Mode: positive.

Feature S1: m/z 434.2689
**Strong** 168.103 [C9H14NO2+], 194.106, 263.177, 291.172, 308.175, 309.183, 434.268 [C23H36N3O5+ (precursor)]
**Medium** 108.081 [C7H10N+], 126.091 [C7H12NO+], 150.094, 164.070 [C9H10NO2+], 166.088 [C9H12NO2+], 180.102 [C10H14NO2+], 193.098 [C10H13N2O2+], 195.110, 264.182, 307.168, 310.185, 321.183, 388.264 [C22H34N3O3+ (CH2O2 lost)], 432.251
**Weak** 86.098 [C5H12N+], 134.097 [C9H12N+], 136.076 [C8H10NO+], 169.104, 181.105, 182.084, 211.152, 249.161 [C14H21N2O2+ (C9H15NO3 lost)], 261.164 [C20H21+ (C3H15N3O5 lost)], 292.175, 303.171, 308.114, 372.162, 389.268, 416.260
Assignment: Composition C23H36N3O5+; not identified further. tR 260 s.

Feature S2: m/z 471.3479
**Strong** 471.349 [C30H47O4+ (precursor)]
**Medium** 189.165 [C14H21+], 235.170 [C15H23O2+], 317.214 [C20H29O3+ (C10H18O lost)]
**Weak** 107.086 [C8H11+], 109.102 [C8H13+], 119.087 [C9H11+], 121.102, 123.080, 123.116 [C9H15+], 133.101 [C10H13+], 135.117 [C10H15+], 147.118 [C11H15+], 149.096 [C10H13O+], 149.132 [C11H17+], 159.117 [C12H15+], 161.134 [C12H17+], 173.133 [C13H17+], 175.149 [C13H19+], 177.164 [C13H21+], 190.168, 191.180 [C14H23+], 201.166 [C15H21+], 217.160 [C15H21O+], 236.174, 245.191 [C17H25O+], 263.165 [C16H23O3+], 271.206 [C19H27O+], 299.204, 318.215, 407.333 [C29H43O+ (CH2O2 + H2O lost)], 408.337, 425.345 [C29H45O2+ (CH2O2 lost)], 435.332, 453.341 [C30H45O3+ (H2O lost)], 454.343
Assignment: Composition C30H47O4+; not identified further. tR 400 s.

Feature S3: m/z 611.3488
**Strong** 180.103 [C10H14NO2+], 344.176 [C22H22N3O+], 468.254, 593.338 [C33H45N4O6+ (H2O lost)]
**Medium** 301.157, 303.171, 343.168, 345.177, 359.164, 466.237, 467.246, 469.256, 594.343, 609.346
**Weak** 126.092, 168.102, 181.106, 269.137, 271.118, 304.174, 305.189, 308.200, 329.155 [C23H21O2+], 331.162, 346.170, 360.166, 361.178, 411.232, 470.256, 471.252, 484.244, 485.255 [C28H37O7+ (C5H10N4 lost)], 486.263, 591.328, 595.346, 611.349
Assignment: C33H47N4O7+; most likely C33H46N4O7 as [M+H]+. No structure assigned. Class: Tetrapyrroles and derivatives. tR 264 s.
Structure candidates for C33H46N4O7 [M+H]+, most likely first: CCC1C(C=C2NC(Cc3[nH]c(CC4NC(=O)C(C(C)O)=C4C)c(C)c3CCC(=O)O)=C(CCC(=O)O)C2C)NC(=O)C1C: 6%; CC=C1C(O)NC(Cc2[nH]c(C=c3[nH]c(=C(O)C4NC(=O)C(C)C4CC)c(C)c3CCC(=O)O)c(CCC(=O)O)c2C)C1C: 6%; something else: 88%

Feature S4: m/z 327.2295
**Strong** 156.139 [C9H18NO+ (C8H13NO3 lost)], 196.135 [C11H18NO2+ (C6H13NO2 lost)]
**Medium** 83.086 [C6H11+], 86.097 [C5H12N+], 126.092 [C7H12NO+], 132.104 [C6H14NO2+ (C11H17NO2 lost)], 178.124 [C11H16NO+ (C6H15NO3 lost)], 194.146, 202.144 [C10H20NO3+ (C7H11NO lost)], 327.231 [C17H31N2O4+ (precursor)]
**Weak** 109.066, 122.062 [C7H8NO+], 123.080, 124.076 [C7H10NO+], 125.006, 136.076 [C8H10NO+ (C9H21NO3 lost)], 138.090 [C8H12NO+ (C9H19NO3 lost)], 150.056 [C8H8NO2+ (C9H23NO2 lost)], 150.127, 151.114, 152.073, 154.123 [C9H16NO+ (C8H15NO3 lost)], 156.102, 157.142, 166.122 [C10H16NO+ (C7H15NO3 lost)], 168.137 [C10H18NO+ (C7H13NO3 lost)], 176.109 [C11H14NO+ (C6H17NO3 lost)], 194.122, 197.140, 214.145, 263.210 [C16H27N2O+ (CH2O2 + H2O lost)], 281.223 [C16H29N2O2+ (CH2O2 lost)], 289.156, 309.217 [C17H29N2O3+ (H2O lost)], 325.160, 325.211
Assignment: Tentative composition C17H31N2O4+. tR 219 s.

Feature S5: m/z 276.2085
**Strong** 151.123 [C9H15N2+ (C7H11NO lost)], 276.208 [C16H26N3O+ (precursor)]
**Medium** 136.100, 149.108 [C9H13N2+ (C7H13NO lost)], 150.116, 152.127
**Weak** 189.140 [C12H17N2+ (C4H9NO lost)], 203.155
Assignment: Tentative composition C16H26N3O+. tR 215 s.

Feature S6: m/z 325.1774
**Strong** 136.076 [C8H10NO+ (C8H15NO4 lost)], 164.072 [C9H10NO2+ (C7H15NO3 lost)]
**Medium** 165.075, 182.082 [C9H12NO3+ (C7H13NO2 lost)]
**Weak** 83.086, 126.092, 137.079
Assignment: Composition C16H25N2O5+; not identified further. Another ion of the same compound would help confirm this. tR 238 s.

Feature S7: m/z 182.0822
**Strong** 136.076 [C8H10NO+ (CH2O2 lost)]
**Medium** 91.053 [C7H7+ (C2H5NO3 lost)], 122.059 [C7H8NO+ (C2H4O2 lost)], 123.081, 137.081
**Weak** 77.040 [C6H5+ (C3H7NO3 lost)], 82.040, 93.057, 95.085, 97.967, 108.043 [C6H6NO+ (C3H6O2 lost)], 108.078, 113.962, 120.080 [C8H10N+ (CH2O3 lost)], 122.951, 161.052, 164.072 [C9H10NO2+ (H2O lost)]
Assignment: C9H12NO3+; most likely C9H11NO3 as [M+H]+. No structure assigned. tR 224 s.

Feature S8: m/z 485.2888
**Strong** 313.274 [C19H37O3+ (C3H9O6P lost)]
**Medium** 155.010 [C3H8O5P+], 312.290, 314.279
**Weak** 95.085, 97.064, 98.984, 104.106, 107.087, 109.100 [C8H13+], 123.042, 123.081, 133.102, 151.076, 173.022, 184.072, 195.099, 209.080, 239.239 [C16H31O+], 267.120, 294.283, 482.365, 483.248
Assignment: Tentative: LPG 16:0 (C22H45O9P, [M+H]+). (lysophosphatidylglycerol). tR 394 s.

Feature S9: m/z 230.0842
**Strong** 125.005 [C6H5OS+ (C4H11NO2 lost)]
**Medium** 81.033 [C5H5O+ (C5H11NO2S lost)], 111.044 [C6H7O2+ (C4H9NOS lost)], 126.010, 139.021 [C7H7OS+ (C3H9NO2 lost)], 185.026 [C8H9O3S+ (C2H7N lost)]
**Weak** 94.041, 95.049, 102.054, 127.002, 140.024
Assignment: Composition C10H16NO3S+; not identified further. tR 38 s.

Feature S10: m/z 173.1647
**Strong** 86.096 [C5H12N+ (C4H9NO lost)], 94.041
**Medium** 81.034 [C5H5O+ (C4H16N2 lost)], 117.048, 120.045, 125.006, 156.138 [C9H18NO+ (NH3 lost)], 161.074
**Weak** 69.071 [C5H9+ (C4H12N2O lost)], 79.018, 87.100, 91.055, 92.053, 95.047, 97.011, 98.095, 101.071 [C4H9N2O+ (C5H12 lost)], 104.010, 110.064, 112.020, 113.015, 113.072, 122.019, 126.013, 126.088, 127.020, 132.001, 140.015, 143.063, 173.163 [C9H21N2O+ (precursor)]
Assignment: C9H21N2O+; most likely C9H20N2O as [M+H]+. No structure assigned. tR 32 s.

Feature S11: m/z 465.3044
**Strong** 95.085 [C7H11+], 109.102 [C8H13+], 133.101 [C10H13+], 135.116 [C10H15+], 145.102 [C11H13+], 147.117 [C11H15+], 149.132 [C11H17+], 161.132 [C12H17+], 175.148 [C13H19+], 215.181, 313.274 [C19H37O3+ (C8H8OS lost)], 367.337 [C27H43+ (H2O4S lost)], 465.306 [C27H45O4S+ (precursor)]
**Medium** 81.070 [C6H9+], 93.070 [C7H9+], 98.984, 105.070 [C8H9+], 107.085 [C8H11+], 119.086 [C9H11+], 121.102, 123.117 [C9H15+], 148.120, 149.096 [C10H13O+], 155.011, 159.118 [C12H15+], 163.148 [C12H19+], 165.091 [C10H13O2+], 173.133 [C13H17+], 187.148 [C14H19+], 189.163 [C14H21+], 201.165, 203.181, 213.162 [C16H21+], 368.337, 385.348 [C27H45O+ (SO3 lost)], 444.346
Assignment: Composition C27H45O4S+; not identified further. Class: Steroids and steroid derivatives. tR 394 s.

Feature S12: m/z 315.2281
**Strong** 158.117 [C8H16NO2+ (C8H15NO2 lost)]
**Medium** 105.032 [C7H5O+], 123.079, 149.059 [C9H9O2+ (C7H22N2O2 lost)], 159.120
**Weak** 79.054 [C6H7+], 97.064 [C6H9O+], 113.060 [C6H9O2+], 121.101, 129.051, 130.056, 139.074 [C8H11O2+ (C8H20N2O2 lost)], 142.082, 150.061, 150.096, 155.002, 196.069, 200.074, 214.081, 248.058, 259.126
Assignment: Composition C16H31N2O4+; not identified further. tR 144 s.

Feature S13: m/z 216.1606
**Strong** 95.086 [C7H11+ (C4H11NO3 lost)], 107.086 [C8H11+ (C3H11NO3 lost)], 126.092 [C7H12NO+ (C4H10O2 lost)], 152.143 [C10H18N+ (CH2O2 + H2O lost)], 180.140 [C11H18NO+ (2 H2O lost)]
**Medium** 67.054 [C5H7+ (C6H15NO3 lost)], 79.054 [C6H7+ (C5H15NO3 lost)], 81.070 [C6H9+ (C5H13NO3 lost)], 82.065 [C5H8N+ (C6H14O3 lost)], 83.085 [C6H11+ (C5H11NO3 lost)], 91.053 [C7H7+ (C4H15NO3 lost)], 93.070 [C7H9+ (C4H13NO3 lost)], 96.082 [C6H10N+ (C5H12O3 lost)], 108.082 [C7H10N+ (C4H12O3 lost)], 109.065 [C7H9O+ (C4H13NO2 lost)], 109.102 [C8H13+ (C3H9NO3 lost)], 110.096 [C7H12N+ (C4H10O3 lost)], 122.098 [C8H12N+ (C3H10O3 lost)], 123.080, 123.103, 124.112 [C8H14N+ (C3H8O3 lost)], 125.005, 137.133 [C10H17+ (CH5NO3 lost)], 153.146, 181.141, 198.151, 216.159 [C11H22NO3+ (precursor)]
**Weak** 69.069 [C5H9+ (C6H13NO3 lost)], 81.035 [C5H5O+ (C6H17NO2 lost)], 98.097 [C6H12N+ (C5H10O3 lost)], 110.060 [C6H8NO+ (C5H14O2 lost)], 112.076 [C6H10NO+ (C5H12O2 lost)], 119.084 [C9H11+ (C2H11NO3 lost)], 135.120, 139.005, 154.122 [C9H16NO+ (C2H6O2 lost)]
Assignment: Composition C11H22NO3+; not identified further. tR 217 s.

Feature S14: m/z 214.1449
**Strong** 83.086 [C6H11+ (C5H9NO3 lost)], 126.092 [C7H12NO+ (C4H8O2 lost)], 196.134 [C11H18NO2+ (H2O lost)]
**Medium** 95.085 [C7H11+ (C4H9NO3 lost)], 98.060 [C5H8NO+ (C6H12O2 lost)], 98.096 [C6H12N+ (C5H8O3 lost)], 109.065 [C7H9O+ (C4H11NO2 lost)], 150.128 [C10H16N+ (CH2O2 + H2O lost)], 168.139 [C10H18NO+ (CH2O2 lost)], 178.125
**Weak** 70.065 [C4H8N+ (C7H12O3 lost)], 79.054 [C6H7+ (C5H13NO3 lost)], 81.070 [C6H9+ (C5H11NO3 lost)], 82.066 [C5H8N+ (C6H12O3 lost)], 83.049, 84.086, 93.071, 94.065, 96.083, 97.065 [C6H9O+ (C5H11NO2 lost)], 107.085, 108.081 [C7H10N+ (C4H10O3 lost)], 109.102 [C8H13+ (C3H7NO3 lost)], 110.097, 112.076 [C6H10NO+ (C5H10O2 lost)], 122.097, 123.081, 124.077, 127.095, 138.091 [C8H12NO+ (C3H8O2 lost)], 140.108, 140.143 [C9H18N+ (C2H2O3 lost)], 152.109, 152.144 [C10H18N+ (CH2O3 lost)], 197.136, 214.144 [C11H20NO3+ (precursor)]
Assignment: Composition C11H20NO3+; not identified further. tR 219 s.

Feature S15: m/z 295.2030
**Strong** 124.112 [C8H14N+ (C8H13NO3 lost)], 178.123 [C11H16NO+ (C5H11NO2 lost)], 194.141, 249.197 [C15H25N2O+ (CH2O2 lost)]
**Medium** 70.065 [C4H8N+], 82.066 [C5H8N+], 94.042, 97.065 [C6H9O+ (C10H18N2O2 lost)], 119.086 [C9H11+ (C7H16N2O3 lost)], 120.081 [C8H10N+ (C8H17NO3 lost)], 122.097 [C8H12N+ (C8H15NO3 lost)], 124.076 [C7H10NO+ (C9H17NO2 lost)], 125.005, 126.129 [C8H16N+ (C8H11NO3 lost)], 136.074 [C8H10NO+ (C8H17NO2 lost)], 142.122 [C8H16NO+ (C8H11NO2 lost)], 150.129 [C10H16N+ (C6H11NO3 lost)], 164.107 [C10H14NO+ (C6H13NO2 lost)], 170.061, 170.119 [C9H16NO2+ (C7H11NO lost)], 180.137 [C11H18NO+ (C5H9NO2 lost)], 191.119 [C11H15N2O+ (C5H12O2 lost)], 192.104 [C11H14NO2+ (C5H13NO lost)], 195.143, 219.113, 237.109, 250.202, 293.145, 295.204 [C16H27N2O3+ (precursor)]
**Weak** 83.087 [C6H11+], 107.086 [C8H11+ (C8H16N2O3 lost)], 108.080 [C7H10N+ (C9H17NO3 lost)], 123.082, 125.116, 176.105 [C11H14NO+ (C5H13NO2 lost)], 177.089 [C11H13O2+ (C5H14N2O lost)]
Assignment: Tentative composition C16H27N2O3+. tR 210 s.

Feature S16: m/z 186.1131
**Strong** 126.091 [C7H12NO+ (C2H4O2 lost)]
**Medium** 81.069 [C6H9+ (C3H7NO3 lost)], 83.049 [C5H7O+ (C4H9NO2 lost)], 83.085 [C6H11+ (C3H5NO3 lost)], 98.097 [C6H12N+ (C3H4O3 lost)], 127.095
**Weak** 69.032 [C4H5O+ (C5H11NO2 lost)], 69.070, 79.054 [C6H7+ (C3H9NO3 lost)], 84.081, 97.065 [C6H9O+ (C3H7NO2 lost)], 99.100, 108.080, 109.063, 122.096, 125.007, 186.113 [C9H16NO3+ (precursor)]
Assignment: C9H16NO3+; most likely C9H15NO3 as [M+H]+. No structure assigned. tR 212 s.

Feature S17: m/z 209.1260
**Strong** 149.107 [C9H13N2+ (C2H4O2 lost)]
**Medium** 191.117 [C11H15N2O+ (H2O lost)], 209.127 [C11H17N2O2+ (precursor)]
**Weak** 91.052, 94.040, 95.085, 105.032, 105.069, 123.079, 134.084, 136.094, 146.056, 149.061, 150.110, 158.970, 163.126, 174.984, 187.085
Assignment: Composition C11H17N2O2+; not identified further. tR 48 s.

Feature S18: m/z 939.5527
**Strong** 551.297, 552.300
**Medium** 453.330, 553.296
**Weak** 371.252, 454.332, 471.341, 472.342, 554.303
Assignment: Unassigned. tR 347 s.

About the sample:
Organism or sample type: Homo sapiens
Mass spectrometer: maXis
Study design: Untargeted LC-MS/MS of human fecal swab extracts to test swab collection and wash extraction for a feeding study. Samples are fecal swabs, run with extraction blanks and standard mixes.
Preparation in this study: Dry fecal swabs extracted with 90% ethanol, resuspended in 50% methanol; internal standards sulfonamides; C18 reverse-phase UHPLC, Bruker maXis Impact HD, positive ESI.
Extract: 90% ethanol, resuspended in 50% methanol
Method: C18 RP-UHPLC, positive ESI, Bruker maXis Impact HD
Material: feces (swab extract)
Data set: feeding study
Repository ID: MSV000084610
